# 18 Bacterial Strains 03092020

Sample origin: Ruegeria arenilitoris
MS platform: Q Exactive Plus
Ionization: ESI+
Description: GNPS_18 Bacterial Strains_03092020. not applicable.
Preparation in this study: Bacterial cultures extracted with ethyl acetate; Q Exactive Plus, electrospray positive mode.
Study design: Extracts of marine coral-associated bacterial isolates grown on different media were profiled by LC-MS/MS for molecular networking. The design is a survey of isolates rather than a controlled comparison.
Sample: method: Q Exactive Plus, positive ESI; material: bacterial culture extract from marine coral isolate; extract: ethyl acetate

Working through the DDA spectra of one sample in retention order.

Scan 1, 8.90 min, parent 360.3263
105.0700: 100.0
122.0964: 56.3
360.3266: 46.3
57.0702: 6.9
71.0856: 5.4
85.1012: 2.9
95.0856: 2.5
Ion C24H42NO+, likely [M+H]+ of C24H41NO; structure open. (p = 0.99).
Possible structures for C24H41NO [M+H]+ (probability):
- C16 0 N-Acyl 2-phenylethylamine, CCCCCCCCCCCCCCCC(=O)NCCc1ccccc1: 0.30
- none of these: 0.70
Peak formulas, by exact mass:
- 360.3266: C24H42NO+ (precursor)
- 122.0964: C8H12N+
- 105.0700: C8H9+
- 71.0856: C5H11+
- 57.0702: C4H9+

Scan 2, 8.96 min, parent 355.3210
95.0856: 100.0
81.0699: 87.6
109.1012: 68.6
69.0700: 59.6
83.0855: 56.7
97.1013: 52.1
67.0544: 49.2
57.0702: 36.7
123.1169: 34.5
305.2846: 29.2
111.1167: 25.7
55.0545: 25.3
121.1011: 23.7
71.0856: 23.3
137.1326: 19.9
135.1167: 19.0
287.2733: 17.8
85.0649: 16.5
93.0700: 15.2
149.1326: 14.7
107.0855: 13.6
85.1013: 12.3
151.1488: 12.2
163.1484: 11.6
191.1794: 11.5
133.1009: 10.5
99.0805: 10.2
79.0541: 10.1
Ion formula C22H43O3+; adduct and structure open. (p = 1.00).
Peak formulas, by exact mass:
- 305.2846: C21H37O+ (CH6O2 lost)
- 287.2733: C21H35+ (CH8O3 lost)
- 191.1794: C14H23+ (C8H20O3 lost)
- 163.1484: C12H19+ (C10H24O3 lost)
- 151.1488: C11H19+
- 149.1326: C11H17+
- 137.1326: C10H17+
- 135.1167: C10H15+
- 133.1009: C10H13+
- 123.1169: C9H15+
- 121.1011: C9H13+
- 111.1167: C8H15+
- 109.1012: C8H13+
- 107.0855: C8H11+
- 99.0805: C6H11O+
- 97.1013: C7H13+
- 95.0856: C7H11+
- 93.0700: C7H9+
- 85.1013: C6H13+
- 85.0649: C5H9O+
- 83.0855: C6H11+
- 81.0699: C6H9+
- 79.0541: C6H7+
- 71.0856: C5H11+
- 69.0700: C5H9+
- 67.0544: C5H7+
- 57.0702: C4H9+
- 55.0545: C4H7+

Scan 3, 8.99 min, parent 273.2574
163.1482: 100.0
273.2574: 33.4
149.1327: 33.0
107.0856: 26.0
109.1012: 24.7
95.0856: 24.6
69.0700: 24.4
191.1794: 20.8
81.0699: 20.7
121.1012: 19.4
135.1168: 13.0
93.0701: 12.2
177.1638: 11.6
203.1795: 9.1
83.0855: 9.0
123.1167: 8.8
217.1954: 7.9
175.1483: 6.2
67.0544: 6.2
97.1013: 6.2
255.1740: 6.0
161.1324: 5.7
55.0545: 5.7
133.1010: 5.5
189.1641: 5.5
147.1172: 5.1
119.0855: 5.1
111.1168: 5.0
Ion formula C20H33+; adduct and structure open. (p = 1.00).
Peak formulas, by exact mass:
- 273.2574: C20H33+ (precursor)
- 217.1954: C16H25+ (C4H8 lost)
- 203.1795: C15H23+ (C5H10 lost)
- 191.1794: C14H23+ (C6H10 lost)
- 189.1641: C14H21+ (C6H12 lost)
- 177.1638: C13H21+ (C7H12 lost)
- 175.1483: C13H19+ (C7H14 lost)
- 163.1482: C12H19+ (C8H14 lost)
- 161.1324: C12H17+ (C8H16 lost)
- 149.1327: C11H17+ (C9H16 lost)
- 147.1172: C11H15+ (C9H18 lost)
- 135.1168: C10H15+ (C10H18 lost)
- 133.1010: C10H13+ (C10H20 lost)
- 123.1167: C9H15+ (C11H18 lost)
- 121.1012: C9H13+ (C11H20 lost)
- 119.0855: C9H11+ (C11H22 lost)
- 111.1168: C8H15+ (C12H18 lost)
- 109.1012: C8H13+ (C12H20 lost)
- 107.0856: C8H11+ (C12H22 lost)
- 97.1013: C7H13+ (C13H20 lost)
- 95.0856: C7H11+ (C13H22 lost)
- 93.0701: C7H9+ (C13H24 lost)
- 83.0855: C6H11+ (C14H22 lost)
- 81.0699: C6H9+ (C14H24 lost)
- 69.0700: C5H9+
- 67.0544: C5H7+
- 55.0545: C4H7+

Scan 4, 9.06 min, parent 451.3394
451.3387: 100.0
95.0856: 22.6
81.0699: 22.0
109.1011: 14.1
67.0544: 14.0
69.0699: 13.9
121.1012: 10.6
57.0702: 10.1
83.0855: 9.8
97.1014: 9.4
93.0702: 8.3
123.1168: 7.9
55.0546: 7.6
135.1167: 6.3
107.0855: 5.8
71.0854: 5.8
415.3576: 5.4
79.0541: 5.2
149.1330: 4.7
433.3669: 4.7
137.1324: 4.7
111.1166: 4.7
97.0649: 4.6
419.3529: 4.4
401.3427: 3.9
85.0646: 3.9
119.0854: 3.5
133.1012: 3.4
Ion formula C25H48NaO5+; adduct and structure open. This ion alone may not settle the call. (p = 0.94).
Peak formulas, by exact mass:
- 451.3387: C25H48NaO5+ (precursor)
- 149.1330: C11H17+
- 137.1324: C10H17+
- 135.1167: C10H15+
- 133.1012: C10H13+
- 123.1168: C9H15+
- 121.1012: C9H13+
- 119.0854: C9H11+
- 111.1166: C8H15+
- 109.1011: C8H13+
- 107.0855: C8H11+
- 97.1014: C7H13+
- 97.0649: C6H9O+
- 95.0856: C7H11+
- 93.0702: C7H9+
- 85.0646: C5H9O+
- 83.0855: C6H11+
- 81.0699: C6H9+
- 79.0541: C6H7+
- 71.0854: C5H11+
- 69.0699: C5H9+
- 67.0544: C5H7+
- 57.0702: C4H9+
- 55.0546: C4H7+

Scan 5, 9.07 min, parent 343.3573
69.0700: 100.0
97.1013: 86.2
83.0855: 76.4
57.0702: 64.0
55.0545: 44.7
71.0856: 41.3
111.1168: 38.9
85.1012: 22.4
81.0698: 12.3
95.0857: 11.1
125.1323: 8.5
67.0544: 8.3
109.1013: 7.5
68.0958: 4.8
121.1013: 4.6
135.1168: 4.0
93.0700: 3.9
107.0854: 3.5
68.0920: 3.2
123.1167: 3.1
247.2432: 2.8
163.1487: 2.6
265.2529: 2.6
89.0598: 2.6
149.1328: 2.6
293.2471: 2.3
Ion C22H47O2+, likely [M+H]+ of C22H46O2; structure open. Class: Fatty Acyls. (p = 0.93).
Possible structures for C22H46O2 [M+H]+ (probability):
- 1,22-Docosanediol, OCCCCCCCCCCCCCCCCCCCCCCO: 0.06
- docosane-1,13-diol, CCCCCCCCCC(O)CCCCCCCCCCCCO: 0.05
- CC(O)CCCCCCCCCCCCCCCCCCCCO (in silico): 0.03
- CCCCCCCCCCC(O)CCCCCCCCCCCO (in silico): 0.03
- none of these: 0.83
Peak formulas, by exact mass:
- 125.1323: C9H17+
- 111.1168: C8H15+
- 109.1013: C8H13+
- 97.1013: C7H13+
- 95.0857: C7H11+
- 85.1012: C6H13+
- 83.0855: C6H11+
- 81.0698: C6H9+
- 71.0856: C5H11+
- 69.0700: C5H9+
- 67.0544: C5H7+
- 57.0702: C4H9+
- 55.0545: C4H7+

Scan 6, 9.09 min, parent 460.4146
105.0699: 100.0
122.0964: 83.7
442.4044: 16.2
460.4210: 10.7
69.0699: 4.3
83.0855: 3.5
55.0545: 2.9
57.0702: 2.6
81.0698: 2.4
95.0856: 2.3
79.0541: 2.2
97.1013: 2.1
Ion C30H54NO2+, likely [M+H]+ of C30H53NO2; structure open. Class: Fatty Acyls. (p = 1.00).
Possible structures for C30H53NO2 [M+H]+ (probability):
- CCCCCCCCCCCCCCCCCCCC(O)CC(=O)NCCc1ccccc1 (in silico): 0.04
- CCCCCCCC(O)CCCCCCCCCCCCCC(=O)NCCc1ccccc1 (in silico): 0.03
- CCCCCCCCCCCCCCC(O)CCCCCCC(=O)NCCc1ccccc1 (in silico): 0.03
- CCCCCCC(O)CCCCCCCCCCCCCCC(=O)NCCc1ccccc1 (in silico): 0.03
- CCCCCC(O)CCCCCCCCCCCCCCCC(=O)NCCc1ccccc1 (in silico): 0.03
- none of these: 0.84
Peak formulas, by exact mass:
- 442.4044: C30H52NO+ (H2O lost)
- 122.0964: C8H12N+
- 105.0699: C8H9+
- 69.0699: C5H9+

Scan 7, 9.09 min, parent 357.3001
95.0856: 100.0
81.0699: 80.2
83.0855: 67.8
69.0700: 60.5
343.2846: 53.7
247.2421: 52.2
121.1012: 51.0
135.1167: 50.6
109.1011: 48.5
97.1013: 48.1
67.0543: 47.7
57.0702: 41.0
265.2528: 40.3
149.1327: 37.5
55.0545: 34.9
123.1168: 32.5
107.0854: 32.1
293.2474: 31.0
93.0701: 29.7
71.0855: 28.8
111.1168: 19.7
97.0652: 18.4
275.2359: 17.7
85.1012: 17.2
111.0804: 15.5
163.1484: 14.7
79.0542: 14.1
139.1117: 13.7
Lipid MG 18:1 (C21H40O4, [M+H]+); chains and positions are not fixed. (p = 0.96).
Peak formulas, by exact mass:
- 343.2846: C20H39O4+ (CH2 lost)
- 293.2474: C19H33O2+ (C2H8O2 lost)
- 275.2359: C19H31O+ (C2H10O3 lost)
- 265.2528: C18H33O+ (C3H8O3 lost)
- 247.2421: C18H31+ (C3H10O4 lost)
- 163.1484: C12H19+ (C9H22O4 lost)
- 149.1327: C11H17+
- 139.1117: C9H15O+
- 135.1167: C10H15+
- 123.1168: C9H15+
- 121.1012: C9H13+
- 111.1168: C8H15+
- 111.0804: C7H11O+
- 109.1011: C8H13+
- 107.0854: C8H11+
- 97.1013: C7H13+
- 97.0652: C6H9O+
- 95.0856: C7H11+
- 93.0701: C7H9+
- 85.1012: C6H13+
- 83.0855: C6H11+
- 81.0699: C6H9+
- 79.0542: C6H7+
- 71.0855: C5H11+
- 69.0700: C5H9+
- 67.0543: C5H7+
- 57.0702: C4H9+
- 55.0545: C4H7+

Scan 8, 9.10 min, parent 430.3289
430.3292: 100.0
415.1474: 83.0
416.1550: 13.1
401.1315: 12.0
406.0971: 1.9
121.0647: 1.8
No confident match or formula.

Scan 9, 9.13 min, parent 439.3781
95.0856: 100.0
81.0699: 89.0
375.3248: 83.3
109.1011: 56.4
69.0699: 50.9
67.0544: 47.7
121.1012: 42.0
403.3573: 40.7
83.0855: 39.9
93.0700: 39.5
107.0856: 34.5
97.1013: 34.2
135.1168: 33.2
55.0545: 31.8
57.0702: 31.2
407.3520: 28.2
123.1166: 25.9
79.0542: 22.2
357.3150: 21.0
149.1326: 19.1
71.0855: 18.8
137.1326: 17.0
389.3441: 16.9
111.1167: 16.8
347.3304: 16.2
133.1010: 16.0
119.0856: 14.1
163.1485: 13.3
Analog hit: MG 24:1 | [M+H]+ | delta -2.0157 | -H2. (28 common, 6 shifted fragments) So [M+H]+ of C27H50O4. The link is tentative.
Peak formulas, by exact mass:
- 163.1485: C12H19+
- 149.1326: C11H17+
- 137.1326: C10H17+
- 135.1168: C10H15+
- 133.1010: C10H13+
- 123.1166: C9H15+
- 121.1012: C9H13+
- 119.0856: C9H11+
- 111.1167: C8H15+
- 109.1011: C8H13+
- 107.0856: C8H11+
- 97.1013: C7H13+
- 95.0856: C7H11+
- 93.0700: C7H9+
- 83.0855: C6H11+
- 81.0699: C6H9+
- 79.0542: C6H7+
- 71.0855: C5H11+
- 69.0699: C5H9+
- 67.0544: C5H7+
- 57.0702: C4H9+
- 55.0545: C4H7+

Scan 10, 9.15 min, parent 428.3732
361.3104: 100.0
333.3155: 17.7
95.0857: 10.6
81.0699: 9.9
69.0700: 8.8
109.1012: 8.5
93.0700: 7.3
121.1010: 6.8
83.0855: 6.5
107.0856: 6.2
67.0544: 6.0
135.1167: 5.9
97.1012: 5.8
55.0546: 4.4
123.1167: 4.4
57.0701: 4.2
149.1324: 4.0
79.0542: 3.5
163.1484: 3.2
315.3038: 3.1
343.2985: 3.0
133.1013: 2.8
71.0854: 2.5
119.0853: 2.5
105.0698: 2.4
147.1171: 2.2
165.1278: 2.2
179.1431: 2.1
Ion formula C25H50NO4+; adduct and structure open. (p = 1.00).
Peak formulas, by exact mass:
- 361.3104: C24H41O2+ (CH9NO2 lost)
- 333.3155: C23H41O+ (C2H9NO3 lost)
- 149.1324: C11H17+
- 135.1167: C10H15+
- 123.1167: C9H15+
- 121.1010: C9H13+
- 109.1012: C8H13+
- 107.0856: C8H11+
- 97.1012: C7H13+
- 95.0857: C7H11+
- 93.0700: C7H9+
- 83.0855: C6H11+
- 81.0699: C6H9+
- 69.0700: C5H9+
- 67.0544: C5H7+
- 57.0701: C4H9+
- 55.0546: C4H7+

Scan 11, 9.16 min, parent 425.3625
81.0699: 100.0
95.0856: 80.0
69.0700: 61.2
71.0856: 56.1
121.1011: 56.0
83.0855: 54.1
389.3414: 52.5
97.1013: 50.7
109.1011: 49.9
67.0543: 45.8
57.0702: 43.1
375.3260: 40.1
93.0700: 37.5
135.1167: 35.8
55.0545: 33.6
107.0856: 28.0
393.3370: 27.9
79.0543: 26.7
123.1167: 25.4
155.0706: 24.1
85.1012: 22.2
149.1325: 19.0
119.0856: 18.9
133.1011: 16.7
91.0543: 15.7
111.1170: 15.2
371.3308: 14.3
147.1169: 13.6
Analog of MG 24:1; mass difference -16.0313, -CH4. (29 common, 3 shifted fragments) Likely C26H48O4, observed as [M+H]+. Treat the relationship as a lead only.
Peak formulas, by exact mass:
- 149.1325: C11H17+
- 147.1169: C11H15+
- 135.1167: C10H15+
- 133.1011: C10H13+
- 123.1167: C9H15+
- 121.1011: C9H13+
- 119.0856: C9H11+
- 111.1170: C8H15+
- 109.1011: C8H13+
- 107.0856: C8H11+
- 97.1013: C7H13+
- 95.0856: C7H11+
- 93.0700: C7H9+
- 91.0543: C7H7+
- 85.1012: C6H13+
- 83.0855: C6H11+
- 81.0699: C6H9+
- 79.0543: C6H7+
- 71.0856: C5H11+
- 69.0700: C5H9+
- 67.0543: C5H7+
- 57.0702: C4H9+
- 55.0545: C4H7+

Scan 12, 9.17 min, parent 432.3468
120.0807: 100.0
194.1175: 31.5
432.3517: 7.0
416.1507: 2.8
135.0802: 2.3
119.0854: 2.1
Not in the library, but it fragments like Phe-C17:0 (CCCCCCCCCCCCCCCCC(=O)NC(Cc1ccccc1)C(=O)O) offset by +14.0157 = +CH2. (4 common, 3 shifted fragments) Likely C27H45NO3, observed as [M+H]+. Most simply one more CH2 (methylated form or homolog), position undetermined.
Peak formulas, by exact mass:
- 432.3517: C27H46NO3+ (precursor)
- 194.1175: C11H16NO2+
- 135.0802: C9H11O+
- 120.0807: C8H10N+

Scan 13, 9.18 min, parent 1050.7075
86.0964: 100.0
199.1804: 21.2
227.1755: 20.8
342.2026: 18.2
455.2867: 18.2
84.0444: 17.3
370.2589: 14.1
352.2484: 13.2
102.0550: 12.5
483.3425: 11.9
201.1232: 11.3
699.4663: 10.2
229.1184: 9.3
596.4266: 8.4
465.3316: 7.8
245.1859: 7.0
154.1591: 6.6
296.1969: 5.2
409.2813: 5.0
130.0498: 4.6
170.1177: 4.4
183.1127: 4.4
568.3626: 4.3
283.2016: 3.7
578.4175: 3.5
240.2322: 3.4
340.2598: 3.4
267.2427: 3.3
Ion C54H96N7O13+, likely [M+H]+ of C54H95N7O13; structure open. Class: Peptidomimetics. (p = 0.98).
Possible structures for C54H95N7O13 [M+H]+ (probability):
- CC(C)CCCCCCCCCC1CC(=O)NC(CCC(=O)O)C(=O)NC(CC(C)C)C(=O)NC(CC(C)C)C(=O)NC(CC(C)C)C(=O)NC(CC(=O)O)C(=O)NC(CC(C)C)C(=O)NC(CC(C)C)C(=O)O1 (in silico): 0.19
- [Ile4,7]Surfactin, CCCCCCCCCCCCC1CC(=O)NC(CCC(=O)O)C(=O)NC(CC(C)C)C(=O)NC(CC(C)C)C(=O)NC(C(C)CC)C(=O)NC(CC(=O)O)C(=O)NC(CC(C)C)C(=O)NC(C(C)CC)C(=O)O1: 0.03
- none of these: 0.78
Peak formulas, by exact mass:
- 296.1969: C15H26N3O3+
- 245.1859: C12H25N2O3+
- 229.1184: C10H17N2O4+
- 227.1755: C12H23N2O2+
- 201.1232: C9H17N2O3+
- 199.1804: C11H23N2O+
- 183.1127: C9H15N2O2+
- 170.1177: C9H16NO2+
- 154.1591: C10H20N+
- 130.0498: C5H8NO3+
- 102.0550: C4H8NO2+
- 86.0964: C5H12N+
- 84.0444: C4H6NO+

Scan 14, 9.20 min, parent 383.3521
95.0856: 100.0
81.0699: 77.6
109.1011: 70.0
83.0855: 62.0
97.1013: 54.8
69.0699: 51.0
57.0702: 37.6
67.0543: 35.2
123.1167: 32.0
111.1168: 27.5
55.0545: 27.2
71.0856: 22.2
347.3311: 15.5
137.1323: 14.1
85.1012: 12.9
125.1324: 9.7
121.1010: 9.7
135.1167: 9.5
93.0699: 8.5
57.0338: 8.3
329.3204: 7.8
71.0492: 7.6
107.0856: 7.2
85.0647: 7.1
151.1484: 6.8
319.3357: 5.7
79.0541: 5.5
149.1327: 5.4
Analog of FA 22:1; mass difference +44.0262, +C2H4O. 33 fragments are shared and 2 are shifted. Ion C24H47O3+, neutral C24H46O3.
Peak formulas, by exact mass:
- 347.3311: C24H43O+ (2 H2O lost)
- 151.1484: C11H19+
- 149.1327: C11H17+
- 137.1323: C10H17+
- 135.1167: C10H15+
- 125.1324: C9H17+
- 123.1167: C9H15+
- 121.1010: C9H13+
- 111.1168: C8H15+
- 109.1011: C8H13+
- 107.0856: C8H11+
- 97.1013: C7H13+
- 95.0856: C7H11+
- 93.0699: C7H9+
- 85.1012: C6H13+
- 85.0647: C5H9O+
- 83.0855: C6H11+
- 81.0699: C6H9+
- 79.0541: C6H7+
- 71.0856: C5H11+
- 71.0492: C4H7O+
- 69.0699: C5H9+
- 67.0543: C5H7+
- 57.0702: C4H9+
- 57.0338: C3H5O+
- 55.0545: C4H7+

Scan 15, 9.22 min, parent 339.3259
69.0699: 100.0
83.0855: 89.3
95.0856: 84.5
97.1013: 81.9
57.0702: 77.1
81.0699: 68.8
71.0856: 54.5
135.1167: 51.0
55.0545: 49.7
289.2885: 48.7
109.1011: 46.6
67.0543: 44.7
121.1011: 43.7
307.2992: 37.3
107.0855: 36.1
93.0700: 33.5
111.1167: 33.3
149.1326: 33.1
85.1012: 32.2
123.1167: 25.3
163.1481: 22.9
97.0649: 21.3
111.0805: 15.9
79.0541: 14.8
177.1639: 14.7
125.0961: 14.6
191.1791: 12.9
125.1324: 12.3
Ion formula C22H43O2+; adduct and structure open. Class: Fatty Acyls. (p = 1.00).
Peak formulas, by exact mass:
- 307.2992: C21H39O+ (CH4O lost)
- 289.2885: C21H37+ (CH6O2 lost)
- 177.1639: C13H21+ (C9H22O2 lost)
- 163.1481: C12H19+ (C10H24O2 lost)
- 149.1326: C11H17+ (C11H26O2 lost)
- 135.1167: C10H15+
- 125.1324: C9H17+
- 125.0961: C8H13O+
- 123.1167: C9H15+
- 121.1011: C9H13+
- 111.1167: C8H15+
- 111.0805: C7H11O+
- 109.1011: C8H13+
- 107.0855: C8H11+
- 97.1013: C7H13+
- 97.0649: C6H9O+
- 95.0856: C7H11+
- 93.0700: C7H9+
- 85.1012: C6H13+
- 83.0855: C6H11+
- 81.0699: C6H9+
- 79.0541: C6H7+
- 71.0856: C5H11+
- 69.0699: C5H9+
- 67.0543: C5H7+
- 57.0702: C4H9+
- 55.0545: C4H7+

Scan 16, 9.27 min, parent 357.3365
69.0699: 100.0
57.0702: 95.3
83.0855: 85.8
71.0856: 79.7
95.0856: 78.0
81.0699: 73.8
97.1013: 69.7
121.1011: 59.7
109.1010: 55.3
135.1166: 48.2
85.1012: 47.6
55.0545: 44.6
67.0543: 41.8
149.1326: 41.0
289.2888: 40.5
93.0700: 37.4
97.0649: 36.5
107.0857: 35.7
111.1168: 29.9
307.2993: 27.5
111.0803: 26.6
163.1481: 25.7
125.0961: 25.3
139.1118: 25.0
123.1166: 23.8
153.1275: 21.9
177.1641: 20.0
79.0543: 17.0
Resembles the [M+H]+ spectrum of Methyl 12-hydroxyoctadecanoate (CCCCCCC(O)CCCCCCCCCCC(=O)OC, m/z 315.2894); the precursor differs by +C3H6. 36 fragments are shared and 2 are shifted. That gives C22H44O3 ([M+H]+). Most simply C3H6 more (longer chain), position undetermined.
Peak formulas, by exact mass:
- 307.2993: C21H39O+ (CH6O2 lost)
- 289.2888: C21H37+ (CH8O3 lost)
- 177.1641: C13H21+ (C9H24O3 lost)
- 163.1481: C12H19+ (C10H26O3 lost)
- 153.1275: C10H17O+
- 149.1326: C11H17+
- 139.1118: C9H15O+
- 135.1166: C10H15+
- 125.0961: C8H13O+
- 123.1166: C9H15+
- 121.1011: C9H13+
- 111.1168: C8H15+
- 111.0803: C7H11O+
- 109.1010: C8H13+
- 107.0857: C8H11+
- 97.1013: C7H13+
- 97.0649: C6H9O+
- 95.0856: C7H11+
- 93.0700: C7H9+
- 85.1012: C6H13+
- 83.0855: C6H11+
- 81.0699: C6H9+
- 79.0543: C6H7+
- 71.0856: C5H11+
- 69.0699: C5H9+
- 67.0543: C5H7+
- 57.0702: C4H9+
- 55.0545: C4H7+

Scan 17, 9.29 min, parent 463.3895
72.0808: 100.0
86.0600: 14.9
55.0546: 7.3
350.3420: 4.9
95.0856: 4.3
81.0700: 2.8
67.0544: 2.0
Ion formula C28H51N2O3+; adduct and structure open. (p = 0.99).
Peak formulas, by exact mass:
- 350.3420: C23H44NO+ (C5H7NO2 lost)
- 95.0856: C7H11+
- 86.0600: C4H8NO+
- 72.0808: C4H10N+
- 55.0546: C4H7+

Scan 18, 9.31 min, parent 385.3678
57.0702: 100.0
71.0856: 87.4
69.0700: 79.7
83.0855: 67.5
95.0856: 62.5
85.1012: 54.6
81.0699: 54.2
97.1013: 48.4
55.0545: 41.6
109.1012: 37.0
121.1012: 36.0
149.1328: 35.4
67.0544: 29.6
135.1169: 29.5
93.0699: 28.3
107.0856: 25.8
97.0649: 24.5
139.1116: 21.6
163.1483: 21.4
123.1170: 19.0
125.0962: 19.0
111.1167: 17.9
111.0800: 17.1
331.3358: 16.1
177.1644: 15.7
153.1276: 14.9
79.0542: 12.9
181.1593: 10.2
Ion C24H49O3+, likely [M+H]+ of C24H48O3; structure open. Class: Fatty Acyls. (p = 0.99).
Peak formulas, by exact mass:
- 331.3358: C24H43+ (3 H2O lost)
- 181.1593: C12H21O+
- 177.1644: C13H21+
- 163.1483: C12H19+
- 153.1276: C10H17O+
- 149.1328: C11H17+
- 139.1116: C9H15O+
- 135.1169: C10H15+
- 125.0962: C8H13O+
- 123.1170: C9H15+
- 121.1012: C9H13+
- 111.1167: C8H15+
- 111.0800: C7H11O+
- 109.1012: C8H13+
- 107.0856: C8H11+
- 97.1013: C7H13+
- 97.0649: C6H9O+
- 95.0856: C7H11+
- 93.0699: C7H9+
- 85.1012: C6H13+
- 83.0855: C6H11+
- 81.0699: C6H9+
- 79.0542: C6H7+
- 71.0856: C5H11+
- 69.0700: C5H9+
- 67.0544: C5H7+
- 57.0702: C4H9+
- 55.0545: C4H7+

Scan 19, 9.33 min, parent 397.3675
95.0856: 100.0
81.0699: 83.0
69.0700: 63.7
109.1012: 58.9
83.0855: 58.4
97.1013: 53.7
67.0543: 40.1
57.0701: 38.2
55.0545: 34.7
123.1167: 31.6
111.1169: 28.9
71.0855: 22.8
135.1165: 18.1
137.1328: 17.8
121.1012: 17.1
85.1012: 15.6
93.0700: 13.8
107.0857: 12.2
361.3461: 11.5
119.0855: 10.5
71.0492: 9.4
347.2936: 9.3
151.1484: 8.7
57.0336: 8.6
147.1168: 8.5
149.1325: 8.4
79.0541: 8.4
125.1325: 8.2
Ion formula C25H49O3+; adduct and structure open. (p = 1.00).
Peak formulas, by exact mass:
- 361.3461: C25H45O+ (2 H2O lost)
- 151.1484: C11H19+
- 149.1325: C11H17+
- 147.1168: C11H15+
- 137.1328: C10H17+
- 135.1165: C10H15+
- 125.1325: C9H17+
- 123.1167: C9H15+
- 121.1012: C9H13+
- 119.0855: C9H11+
- 111.1169: C8H15+
- 109.1012: C8H13+
- 107.0857: C8H11+
- 97.1013: C7H13+
- 95.0856: C7H11+
- 93.0700: C7H9+
- 85.1012: C6H13+
- 83.0855: C6H11+
- 81.0699: C6H9+
- 79.0541: C6H7+
- 71.0855: C5H11+
- 71.0492: C4H7O+
- 69.0700: C5H9+
- 67.0543: C5H7+
- 57.0701: C4H9+
- 57.0336: C3H5O+
- 55.0545: C4H7+

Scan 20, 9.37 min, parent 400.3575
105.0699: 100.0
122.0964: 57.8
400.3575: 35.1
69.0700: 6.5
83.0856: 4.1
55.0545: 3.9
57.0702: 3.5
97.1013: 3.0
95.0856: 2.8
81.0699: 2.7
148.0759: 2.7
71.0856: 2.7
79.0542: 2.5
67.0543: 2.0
Ion C27H46NO+, likely [M+H]+ of C27H45NO; structure open. (p = 0.92).
Peak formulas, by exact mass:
- 400.3575: C27H46NO+ (precursor)
- 122.0964: C8H12N+
- 105.0699: C8H9+
- 83.0856: C6H11+
- 69.0700: C5H9+

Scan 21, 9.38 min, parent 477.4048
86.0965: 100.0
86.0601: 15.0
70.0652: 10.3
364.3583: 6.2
Ion formula C29H53N2O3+; adduct and structure open. Class: Carboxylic acids and derivatives. (p = 0.99).
Peak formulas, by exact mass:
- 364.3583: C24H46NO+ (C5H7NO2 lost)
- 86.0965: C5H12N+
- 86.0601: C4H8NO+
- 70.0652: C4H8N+

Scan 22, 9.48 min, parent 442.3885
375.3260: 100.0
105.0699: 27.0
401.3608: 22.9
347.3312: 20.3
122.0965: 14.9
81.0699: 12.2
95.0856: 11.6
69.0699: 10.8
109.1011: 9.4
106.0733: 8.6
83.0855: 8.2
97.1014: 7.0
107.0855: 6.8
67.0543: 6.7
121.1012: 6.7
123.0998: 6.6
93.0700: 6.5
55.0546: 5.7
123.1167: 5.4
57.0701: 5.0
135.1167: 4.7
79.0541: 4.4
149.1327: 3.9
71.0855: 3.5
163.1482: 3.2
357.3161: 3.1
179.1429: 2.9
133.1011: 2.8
Ion C26H52NO4+, likely [M+NH4]+ of C26H48O4; structure open. (p = 0.95).
Peak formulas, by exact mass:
- 401.3608: C24H49O4+ (C2H3N lost)
- 375.3260: C25H43O2+ (CH9NO2 lost)
- 347.3312: C24H43O+ (C2H9NO3 lost)
- 135.1167: C10H15+
- 123.1167: C9H15+
- 121.1012: C9H13+
- 109.1011: C8H13+
- 107.0855: C8H11+
- 105.0699: C8H9+
- 97.1014: C7H13+
- 95.0856: C7H11+
- 93.0700: C7H9+
- 83.0855: C6H11+
- 81.0699: C6H9+
- 79.0541: C6H7+
- 69.0699: C5H9+
- 67.0543: C5H7+
- 57.0701: C4H9+
- 55.0546: C4H7+
